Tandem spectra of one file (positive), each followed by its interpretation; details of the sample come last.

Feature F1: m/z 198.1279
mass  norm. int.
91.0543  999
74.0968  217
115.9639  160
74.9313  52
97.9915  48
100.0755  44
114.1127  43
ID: The ion is C14H16N+. Likely class: Benzene and substituted derivatives. RT = 185 s.
Annotated peaks: 91.0543 = C7H7+

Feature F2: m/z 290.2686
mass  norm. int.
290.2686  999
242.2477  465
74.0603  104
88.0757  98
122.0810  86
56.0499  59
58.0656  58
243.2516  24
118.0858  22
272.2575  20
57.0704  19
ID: The ion is C16H36NO3+. Likely class: Organonitrogen compounds. RT = 308 s.
Annotated peaks: 290.2686 = C16H36NO3+ precursor; 272.2575 = C16H34NO2+ loss of H2O; 242.2477 = C15H32NO+ loss of CH4O2; 122.0810 = C4H12NO3+; 118.0858 = C5H12NO2+; 88.0757 = C4H10NO+; 74.0603 = C3H8NO+; 58.0656 = C3H8N+; 57.0704 = C4H9+; 56.0499 = C3H6N+

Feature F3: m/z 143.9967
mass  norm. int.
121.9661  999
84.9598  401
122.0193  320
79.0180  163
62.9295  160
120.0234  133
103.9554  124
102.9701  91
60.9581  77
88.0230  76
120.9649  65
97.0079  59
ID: No confident match or formula. RT = 327 s

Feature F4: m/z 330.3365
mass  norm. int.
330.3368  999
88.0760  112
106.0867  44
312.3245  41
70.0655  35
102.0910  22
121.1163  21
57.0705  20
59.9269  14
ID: The ion is C20H44NO2+. RT = 389 s.
Annotated peaks: 330.3368 = C20H44NO2+ precursor; 57.0705 = C4H9+

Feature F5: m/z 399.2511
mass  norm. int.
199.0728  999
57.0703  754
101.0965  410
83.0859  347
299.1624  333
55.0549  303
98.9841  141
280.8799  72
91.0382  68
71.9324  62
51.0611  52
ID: Tri(butoxyethyl)phosphate, CCCCOCCOP(=O)(OCCOCCCC)OCCOCCCC; C18H39O7P, [M+H]+. No standard was run. Likely class: Organic phosphoric acids and derivatives. RT = 391 s.
Structure candidates for C18H39O7P [M+H]+, most likely first: Tri(butoxyethyl)phosphate, CCCCOCCOP(=O)(OCCOCCCC)OCCOCCCC: 0.96; other: 0.04
Annotated peaks: 299.1624 = C12H28O6P+; 199.0728 = C6H16O5P+; 101.0965 = C6H13O+; 98.9841 = H4O4P+; 91.0382 = C3H7O3+; 83.0859 = C6H11+; 57.0703 = C4H9+; 55.0549 = C4H7+

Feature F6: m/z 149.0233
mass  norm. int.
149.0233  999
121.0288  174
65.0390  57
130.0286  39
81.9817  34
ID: The ion is C8H5O3+. RT = 411 s.
Annotated peaks: 149.0233 = C8H5O3+ precursor; 121.0288 = C7H5O2+ loss of CO; 65.0390 = C5H5+ loss of C3O3

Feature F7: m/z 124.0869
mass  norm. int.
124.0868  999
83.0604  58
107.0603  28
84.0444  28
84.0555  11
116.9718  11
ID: The ion is C6H10N3+. Likely class: Diazines. RT = 550 s.
Annotated peaks: 124.0868 = C6H10N3+ precursor; 107.0603 = C6H7N2+ loss of NH3; 84.0555 = C3H6N3+ loss of C3H4; 83.0604 = C4H7N2+ loss of C2H3N

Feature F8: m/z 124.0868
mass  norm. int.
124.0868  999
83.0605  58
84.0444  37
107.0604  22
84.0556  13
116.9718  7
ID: The ion is C6H10N3+. Likely class: Diazines. RT = 560 s.
Annotated peaks: 124.0868 = C6H10N3+ precursor; 107.0604 = C6H7N2+ loss of NH3; 84.0556 = C3H6N3+ loss of C3H4; 83.0605 = C4H7N2+ loss of C2H3N

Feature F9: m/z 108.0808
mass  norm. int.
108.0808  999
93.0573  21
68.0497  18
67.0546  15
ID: The ion is C7H10N+. Likely class: Pyridines and derivatives. RT = 569 s.
Annotated peaks: 108.0808 = C7H10N+ precursor; 93.0573 = C6H7N+•; 68.0497 = C4H6N+ loss of C3H4; 67.0546 = C5H7+ loss of C2H3N

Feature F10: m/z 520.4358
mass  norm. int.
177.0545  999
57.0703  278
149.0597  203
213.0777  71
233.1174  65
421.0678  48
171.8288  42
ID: Likely formula C32H54O4 ([M+NH4]+, ion C32H58NO4+). RT = 601 s.
Annotated peaks: 233.1174 = C14H17O3+; 177.0545 = C10H9O3+; 149.0597 = C9H9O2+; 57.0703 = C4H9+

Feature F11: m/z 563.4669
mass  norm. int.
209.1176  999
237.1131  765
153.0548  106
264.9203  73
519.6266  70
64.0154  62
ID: Likely formula C35H62O5 ([M+H]+, ion C35H63O5+). RT = 617 s.
Annotated peaks: 237.1131 = C13H17O4+; 209.1176 = C12H17O3+; 153.0548 = C8H9O3+

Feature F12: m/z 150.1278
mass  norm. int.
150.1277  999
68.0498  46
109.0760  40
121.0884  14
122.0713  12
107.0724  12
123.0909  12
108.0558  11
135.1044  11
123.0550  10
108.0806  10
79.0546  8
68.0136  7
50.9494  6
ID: The ion is C10H16N+. RT = 702 s.
Annotated peaks: 150.1277 = C10H16N+ precursor; 135.1044 = C9H13N+•; 121.0884 = C8H11N+•; 108.0806 = C7H10N+ loss of C3H6; 107.0724 = C7H9N+•; 79.0546 = C6H7+ loss of C4H9N; 68.0498 = C4H6N+ loss of C6H10

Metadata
MS platform: Q Exactive
Sample: method: C18 reversed-phase UHPLC, Q Exactive, positive mode; run type: blank
Study: SEED - Rat Cecum
